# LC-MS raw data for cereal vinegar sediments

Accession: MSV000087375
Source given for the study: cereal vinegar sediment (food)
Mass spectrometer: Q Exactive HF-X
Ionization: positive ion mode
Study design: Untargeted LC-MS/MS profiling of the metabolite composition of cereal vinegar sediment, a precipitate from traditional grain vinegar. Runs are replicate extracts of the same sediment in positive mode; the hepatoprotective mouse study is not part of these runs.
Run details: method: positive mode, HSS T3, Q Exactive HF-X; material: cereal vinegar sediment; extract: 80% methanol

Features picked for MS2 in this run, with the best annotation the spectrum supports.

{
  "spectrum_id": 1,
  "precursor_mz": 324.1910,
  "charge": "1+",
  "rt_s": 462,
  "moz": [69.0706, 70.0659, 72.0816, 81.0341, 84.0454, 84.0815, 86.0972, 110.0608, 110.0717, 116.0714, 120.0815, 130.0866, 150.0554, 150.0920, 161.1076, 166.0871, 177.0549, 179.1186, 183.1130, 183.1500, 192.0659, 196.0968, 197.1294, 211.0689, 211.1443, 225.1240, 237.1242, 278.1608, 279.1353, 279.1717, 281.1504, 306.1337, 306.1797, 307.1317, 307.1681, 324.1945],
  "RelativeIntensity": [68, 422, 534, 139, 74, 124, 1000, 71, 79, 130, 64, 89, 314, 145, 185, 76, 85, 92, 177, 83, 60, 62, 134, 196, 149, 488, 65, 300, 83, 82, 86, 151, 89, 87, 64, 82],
  "annotation": ["C5H9+", "C4H8N+", "C4H10N+", "C5H5O+", "C4H6NO+", "C5H10N+", "C5H12N+", "C6H8NO+", "C5H8N3+", "C5H10NO2+", "C8H10N+", "C6H12NO2+", "C8H8NO2+", "C9H12NO+", "C10H13N2+", "C9H12NO2+", "C10H9O3+", "C10H15N2O+", "C9H15N2O2+", "C10H19N2O+", "C10H10NO3+", "C10H14NO3+", "C10H17N2O2+", "", "C11H19N2O2+", "C11H17N2O3+", "C12H17N2O3+", "", "C14H19N2O4+", "C15H23N2O3+", "C14H21N2O4+", "", "", "", "", "C16H26N3O4+ precursor"]
}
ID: Tentative composition C16H26N3O4+. (p = 0.52)

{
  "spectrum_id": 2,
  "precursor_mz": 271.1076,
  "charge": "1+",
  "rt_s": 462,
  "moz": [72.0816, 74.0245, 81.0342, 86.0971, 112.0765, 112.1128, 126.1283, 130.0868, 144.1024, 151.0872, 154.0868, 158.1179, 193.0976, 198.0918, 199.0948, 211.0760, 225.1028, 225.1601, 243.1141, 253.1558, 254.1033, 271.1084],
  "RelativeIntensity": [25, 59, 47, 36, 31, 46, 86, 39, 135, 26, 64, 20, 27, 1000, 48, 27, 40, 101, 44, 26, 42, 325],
  "annotation": ["", "C2H4NO2+", "C5H5O+", "", "", "", "", "", "", "", "", "", "", "C13H12NO+", "", "", "C14H13N2O+", "", "C14H15N2O2+", "", "", "C15H15N2O3+ precursor"]
}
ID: Tentative composition C15H15N2O3+. (p = 0.88)

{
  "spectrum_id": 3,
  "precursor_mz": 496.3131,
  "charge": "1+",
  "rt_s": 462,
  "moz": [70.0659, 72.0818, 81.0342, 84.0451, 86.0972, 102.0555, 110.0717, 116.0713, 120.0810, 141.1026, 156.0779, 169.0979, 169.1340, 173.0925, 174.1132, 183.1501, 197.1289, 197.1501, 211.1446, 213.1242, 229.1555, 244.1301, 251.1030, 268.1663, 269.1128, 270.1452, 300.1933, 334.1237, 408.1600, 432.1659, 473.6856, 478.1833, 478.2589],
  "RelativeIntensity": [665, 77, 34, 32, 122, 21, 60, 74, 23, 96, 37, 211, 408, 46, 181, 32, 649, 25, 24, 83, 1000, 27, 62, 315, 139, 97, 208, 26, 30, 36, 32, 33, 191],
  "annotation": ["C4H8N+", "C4H10N+", "", "", "C5H12N+", "", "C5H8N3+", "C5H10NO2+", "", "C7H13N2O+", "", "C8H13N2O2+", "C9H17N2O+", "C7H13N2O3+", "C8H16NO3+", "", "C10H17N2O2+", "", "", "C10H17N2O3+", "C11H21N2O3+", "", "C12H15N2O4+", "C13H22N3O3+", "C10H15N5O4+•", "C12H20N3O4+", "C14H26N3O4+", "", "", "", "", "", ""]
}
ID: Likely formula C24H41N5O6 ([M+H]+, ion C24H42N5O6+). Likely class: Polypeptides. (p = 1.00)

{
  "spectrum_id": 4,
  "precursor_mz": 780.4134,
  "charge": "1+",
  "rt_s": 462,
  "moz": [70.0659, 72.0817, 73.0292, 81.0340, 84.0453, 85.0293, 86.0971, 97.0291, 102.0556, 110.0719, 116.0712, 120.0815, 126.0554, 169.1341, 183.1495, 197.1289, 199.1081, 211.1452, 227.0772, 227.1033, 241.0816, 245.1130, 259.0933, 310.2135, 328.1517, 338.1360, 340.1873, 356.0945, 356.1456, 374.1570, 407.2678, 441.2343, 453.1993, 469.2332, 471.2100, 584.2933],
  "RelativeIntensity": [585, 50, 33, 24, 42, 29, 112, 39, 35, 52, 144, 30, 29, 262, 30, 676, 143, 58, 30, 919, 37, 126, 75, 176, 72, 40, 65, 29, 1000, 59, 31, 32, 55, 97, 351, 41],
  "annotation": ["C4H8N+", "C4H10N+", "", "", "C4H6NO+", "", "C5H12N+", "", "", "C5H8N3+", "C5H10NO2+", "", "", "C9H17N2O+", "", "C10H17N2O2+", "C9H15N2O3+", "C11H19N2O2+", "", "C10H15N2O4+", "", "C8H15N5O4+•", "C10H15N2O6+", "C16H28N3O3+", "C14H22N3O6+", "", "C16H26N3O5+", "", "", "", "", "", "", "", "C20H31N4O9+", ""]
}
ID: Likely formula C36H57N7O12 ([M+H]+, ion C36H58N7O12+). Likely class: Polypeptides. (p = 0.97)

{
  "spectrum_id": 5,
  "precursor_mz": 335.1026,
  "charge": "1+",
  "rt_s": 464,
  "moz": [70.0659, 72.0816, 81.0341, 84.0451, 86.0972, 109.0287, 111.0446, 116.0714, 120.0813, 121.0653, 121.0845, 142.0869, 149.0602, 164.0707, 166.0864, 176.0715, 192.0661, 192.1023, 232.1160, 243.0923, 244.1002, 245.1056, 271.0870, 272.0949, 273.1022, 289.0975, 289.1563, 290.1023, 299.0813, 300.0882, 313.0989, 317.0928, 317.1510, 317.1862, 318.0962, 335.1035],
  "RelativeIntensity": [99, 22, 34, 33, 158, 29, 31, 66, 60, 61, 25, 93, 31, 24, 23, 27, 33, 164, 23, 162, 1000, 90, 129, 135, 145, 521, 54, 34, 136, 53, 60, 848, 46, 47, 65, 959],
  "annotation": ["", "", "", "", "", "", "", "", "", "C8H9O+", "", "", "", "", "", "", "", "", "", "C17H11N2+", "C17H12N2+•", "", "C18H11N2O+", "C18H12N2O+•", "", "C18H13N2O2+", "", "", "", "", "", "C19H13N2O3+", "", "", "", "C19H15N2O4+ precursor"]
}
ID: Likely formula C19H14N2O4 ([M+H]+, ion C19H15N2O4+). (p = 0.86)

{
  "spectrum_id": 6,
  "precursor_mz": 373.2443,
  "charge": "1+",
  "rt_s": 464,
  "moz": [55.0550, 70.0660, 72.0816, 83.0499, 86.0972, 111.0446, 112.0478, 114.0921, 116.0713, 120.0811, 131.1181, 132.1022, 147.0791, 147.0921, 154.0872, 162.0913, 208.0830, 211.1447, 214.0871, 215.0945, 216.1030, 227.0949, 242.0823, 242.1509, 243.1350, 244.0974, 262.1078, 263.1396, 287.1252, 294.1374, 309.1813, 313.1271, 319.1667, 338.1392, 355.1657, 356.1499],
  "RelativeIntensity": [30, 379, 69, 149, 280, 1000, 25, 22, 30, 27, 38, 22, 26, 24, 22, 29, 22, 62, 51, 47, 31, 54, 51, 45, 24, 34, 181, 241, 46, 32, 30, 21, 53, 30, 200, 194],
  "annotation": ["", "C4H8N+", "C4H10N+", "C5H7O+", "C5H12N+", "C6H7O2+", "", "", "", "", "", "", "", "", "", "", "", "C11H19N2O2+", "", "", "", "", "", "C11H20N3O3+", "", "", "", "C14H19N2O3+", "", "", "", "", "", "", "", ""]
}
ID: Composition C17H33N4O5+; not identified further. This ion alone may not settle the call. (p = 0.95)

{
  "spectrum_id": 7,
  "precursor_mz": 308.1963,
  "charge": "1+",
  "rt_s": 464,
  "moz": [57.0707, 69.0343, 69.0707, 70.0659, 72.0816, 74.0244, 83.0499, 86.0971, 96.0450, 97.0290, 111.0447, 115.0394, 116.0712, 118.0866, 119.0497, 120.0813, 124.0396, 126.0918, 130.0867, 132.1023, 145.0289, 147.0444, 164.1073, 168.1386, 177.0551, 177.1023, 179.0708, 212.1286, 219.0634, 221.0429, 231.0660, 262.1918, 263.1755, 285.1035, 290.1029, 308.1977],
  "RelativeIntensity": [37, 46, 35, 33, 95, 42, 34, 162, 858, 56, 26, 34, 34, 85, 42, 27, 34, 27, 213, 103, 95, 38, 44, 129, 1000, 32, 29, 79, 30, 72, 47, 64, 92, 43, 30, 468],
  "annotation": ["", "C4H5O+", "", "", "C4H10N+", "C2H4NO2+", "", "C5H12N+", "C5H6NO+", "C5H5O2+", "", "", "", "C5H12NO2+", "C8H7O+", "", "", "", "C6H12NO2+", "C6H14NO2+", "C9H5O2+", "", "C10H14NO+", "C10H18NO+", "C10H9O3+", "", "", "C11H18NO3+", "", "", "", "C15H24N3O+", "C15H23N2O2+", "", "", "C16H26N3O3+ precursor"]
}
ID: Tentative composition C16H26N3O3+. (p = 0.82)

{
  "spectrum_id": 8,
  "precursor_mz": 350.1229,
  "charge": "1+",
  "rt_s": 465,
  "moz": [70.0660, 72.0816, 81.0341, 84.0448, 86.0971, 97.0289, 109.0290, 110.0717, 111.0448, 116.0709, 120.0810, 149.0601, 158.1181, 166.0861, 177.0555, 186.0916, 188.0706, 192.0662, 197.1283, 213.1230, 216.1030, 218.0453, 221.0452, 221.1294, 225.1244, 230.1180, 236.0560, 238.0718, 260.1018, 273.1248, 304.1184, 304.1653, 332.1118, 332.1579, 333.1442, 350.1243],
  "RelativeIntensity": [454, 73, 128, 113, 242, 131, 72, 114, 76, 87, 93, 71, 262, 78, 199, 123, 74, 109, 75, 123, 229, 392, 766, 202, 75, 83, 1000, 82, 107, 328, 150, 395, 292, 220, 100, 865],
  "annotation": ["C4H8N+", "C4H10N+", "C5H5O+", "C4H6NO+", "C5H12N+", "C5H5O2+", "C6H5O2+", "", "C6H7O2+", "C5H10NO2+", "C8H10N+", "C9H9O2+", "", "C9H12NO2+", "C10H9O3+", "C12H12NO+", "C11H10NO2+", "C10H10NO3+", "", "", "C13H14NO2+", "C11H8NO4+", "C11H9O5+", "", "", "C14H16NO2+", "C11H10NO5+", "C11H12NO5+", "", "", "C16H18NO5+", "", "", "", "", "C17H20NO7+ precursor"]
}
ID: Composition C17H20NO7+; not identified further. (p = 1.00)

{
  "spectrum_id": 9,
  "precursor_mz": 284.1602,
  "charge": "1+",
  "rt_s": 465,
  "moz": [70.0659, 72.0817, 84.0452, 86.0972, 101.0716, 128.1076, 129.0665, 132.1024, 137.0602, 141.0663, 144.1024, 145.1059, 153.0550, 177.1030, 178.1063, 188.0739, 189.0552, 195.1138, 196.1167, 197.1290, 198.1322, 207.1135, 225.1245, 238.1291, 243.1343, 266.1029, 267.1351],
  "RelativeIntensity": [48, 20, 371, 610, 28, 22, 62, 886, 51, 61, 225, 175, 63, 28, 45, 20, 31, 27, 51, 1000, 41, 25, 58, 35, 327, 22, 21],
  "annotation": ["C4H8N+", "", "C4H6NO+", "C5H12N+", "", "", "C5H9N2O2+", "C6H14NO2+", "C8H9O2+", "C6H9N2O2+", "C7H14NO2+", "", "C8H9O3+", "", "", "", "", "", "", "C10H17N2O2+", "", "", "C11H17N2O3+", "", "C11H19N2O4+", "", ""]
}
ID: Tentative composition C13H22N3O4+. This ion alone may not settle the call. (p = 0.90)

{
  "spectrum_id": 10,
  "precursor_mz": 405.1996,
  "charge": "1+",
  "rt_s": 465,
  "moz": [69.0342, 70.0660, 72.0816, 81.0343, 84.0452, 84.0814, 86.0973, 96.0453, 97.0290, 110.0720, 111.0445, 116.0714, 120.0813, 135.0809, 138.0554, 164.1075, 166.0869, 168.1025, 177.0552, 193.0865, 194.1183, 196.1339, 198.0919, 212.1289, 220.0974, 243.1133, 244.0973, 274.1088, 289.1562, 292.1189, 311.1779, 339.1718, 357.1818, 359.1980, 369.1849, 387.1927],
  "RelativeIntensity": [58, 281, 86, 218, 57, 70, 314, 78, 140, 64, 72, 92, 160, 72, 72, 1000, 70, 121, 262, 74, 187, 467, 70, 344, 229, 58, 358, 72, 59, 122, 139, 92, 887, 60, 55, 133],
  "annotation": ["C4H5O+", "C4H8N+", "C4H10N+", "C5H5O+", "C4H6NO+", "C5H10N+", "C5H12N+", "C5H6NO+", "C5H5O2+", "", "C6H7O2+", "C5H10NO2+", "C8H10N+", "C9H11O+", "C7H8NO2+", "C10H14NO+", "C9H12NO2+", "C9H14NO2+", "C10H9O3+", "C11H13O3+", "C11H16NO2+", "C11H18NO2+", "C13H12NO+", "C11H18NO3+", "C12H14NO3+", "C14H15N2O2+", "C14H14NO3+", "C15H16NO4+", "C16H21N2O3+", "C15H18NO5+", "C19H23N2O2+", "C20H23N2O3+", "C20H25N2O4+", "C20H27N2O4+", "", "C21H27N2O5+"]
}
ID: Composition C21H29N2O6+; not identified further. (p = 0.98)

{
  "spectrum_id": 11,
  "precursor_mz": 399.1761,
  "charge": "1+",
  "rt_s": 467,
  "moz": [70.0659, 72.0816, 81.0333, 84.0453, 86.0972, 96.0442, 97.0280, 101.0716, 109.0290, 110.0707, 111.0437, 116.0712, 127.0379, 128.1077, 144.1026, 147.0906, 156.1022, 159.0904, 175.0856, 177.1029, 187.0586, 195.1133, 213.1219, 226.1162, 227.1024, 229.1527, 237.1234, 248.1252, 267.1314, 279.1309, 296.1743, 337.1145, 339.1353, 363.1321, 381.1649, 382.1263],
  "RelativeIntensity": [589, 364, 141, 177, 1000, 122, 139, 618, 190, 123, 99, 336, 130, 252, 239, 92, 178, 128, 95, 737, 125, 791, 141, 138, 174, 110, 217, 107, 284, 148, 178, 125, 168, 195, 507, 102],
  "annotation": ["C4H8N+", "C4H10N+", "C5H5O+", "C4H6NO+", "C5H12N+", "C5H6NO+", "C5H5O2+", "C4H9N2O+", "C6H5O2+", "", "C6H7O2+", "C5H10NO2+", "", "C7H14NO+", "C7H14NO2+", "", "C8H14NO2+", "", "", "C10H13N2O+", "", "C10H15N2O2+", "", "", "", "", "", "", "", "", "C15H24N2O4+•", "", "", "C18H21NO7+•", "", ""]
}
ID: Ion C18H27N2O8+; neutral C18H26N2O8, RDBE 7; structure open.

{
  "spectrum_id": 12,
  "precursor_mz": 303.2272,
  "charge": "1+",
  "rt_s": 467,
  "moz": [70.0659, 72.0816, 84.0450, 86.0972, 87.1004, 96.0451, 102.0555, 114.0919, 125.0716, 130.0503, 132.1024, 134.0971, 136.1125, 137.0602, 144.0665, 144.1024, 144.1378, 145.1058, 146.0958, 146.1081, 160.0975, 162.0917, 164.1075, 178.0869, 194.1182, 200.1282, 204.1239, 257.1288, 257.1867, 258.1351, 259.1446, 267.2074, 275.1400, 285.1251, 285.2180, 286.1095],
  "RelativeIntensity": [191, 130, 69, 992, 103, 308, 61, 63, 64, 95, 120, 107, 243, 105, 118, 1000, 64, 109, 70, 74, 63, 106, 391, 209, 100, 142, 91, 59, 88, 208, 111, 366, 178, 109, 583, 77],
  "annotation": ["C4H8N+", "C4H10N+", "C4H6NO+", "C5H12N+", "", "C5H6NO+", "C4H8NO2+", "C6H12NO+", "C6H9N2O+", "C5H8NO3+", "C6H14NO2+", "C9H12N+", "C9H14N+", "C8H9O2+", "C6H10NO3+", "C7H14NO2+", "", "", "", "", "C7H14NO3+", "C10H12NO+", "C10H14NO+", "", "", "C10H18NO3+", "C9H18NO4+", "", "C13H25N2O3+", "", "", "C15H27N2O2+", "", "", "C15H29N2O3+", ""]
}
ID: Tentative composition C15H31N2O4+. (p = 0.55)
